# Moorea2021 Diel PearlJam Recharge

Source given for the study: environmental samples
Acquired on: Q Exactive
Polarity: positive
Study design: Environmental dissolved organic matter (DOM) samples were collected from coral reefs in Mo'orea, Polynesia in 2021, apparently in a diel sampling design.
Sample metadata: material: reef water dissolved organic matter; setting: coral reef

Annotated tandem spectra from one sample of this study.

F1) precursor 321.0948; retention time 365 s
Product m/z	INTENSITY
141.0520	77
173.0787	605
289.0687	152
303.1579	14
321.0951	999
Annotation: Ion C14H18NaO7+, likely [M+Na]+ of C14H18O7; structure open. Estimated probability 0.99.
Assigned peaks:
- 321.0951 C14H18NaO7+ precursor
- 289.0687 C13H14NaO6+ (loss of CH4O)
- 173.0787 C6H14NaO4+
- 141.0520 C5H10NaO3+
Candidates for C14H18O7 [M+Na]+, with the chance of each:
- 2-[2-(2,2-dimethoxyethoxy)ethoxycarbonyl]benzoic acid, COC(COCCOC(=O)c1ccccc1C(=O)O)OC: 8%
- COC(OC)(OC)C(C)OC(=O)c1ccccc1C(=O)O (in silico): 7%
- not listed: 85%

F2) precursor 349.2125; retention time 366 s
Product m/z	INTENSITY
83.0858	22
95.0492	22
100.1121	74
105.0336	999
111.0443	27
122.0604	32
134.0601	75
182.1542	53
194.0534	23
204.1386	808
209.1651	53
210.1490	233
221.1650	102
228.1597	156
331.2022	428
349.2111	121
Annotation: Ion C19H29N2O4+, likely [M+H]+ of C19H28N2O4; structure open. Estimated probability 1.00.
Assigned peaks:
- 349.2111 C19H29N2O4+ precursor
- 331.2022 C19H27N2O3+ (loss of H2O)
- 228.1597 C12H22NO3+
- 221.1650 C13H21N2O+
- 210.1490 C12H20NO2+
- 209.1651 C12H21N2O+
- 204.1386 C13H18NO+
- 182.1542 C11H20NO+
- 134.0601 C8H8NO+
- 105.0336 C7H5O+
- 100.1121 C6H14N+
Candidates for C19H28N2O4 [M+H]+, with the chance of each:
- O=C(O)CCCCC(=O)NCCCCCCNC(=O)c1ccccc1 (in silico): 15%
- not listed: 85%

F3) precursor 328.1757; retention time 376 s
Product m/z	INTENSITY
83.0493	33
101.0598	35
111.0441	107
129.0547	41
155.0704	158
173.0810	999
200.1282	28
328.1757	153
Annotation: Ion formula C16H26NO6+; adduct and structure open. Estimated probability 0.98.
Assigned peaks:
- 328.1757 C16H26NO6+ precursor
- 173.0810 C8H13O4+
- 155.0704 C8H11O3+
- 129.0547 C6H9O3+
- 111.0441 C6H7O2+
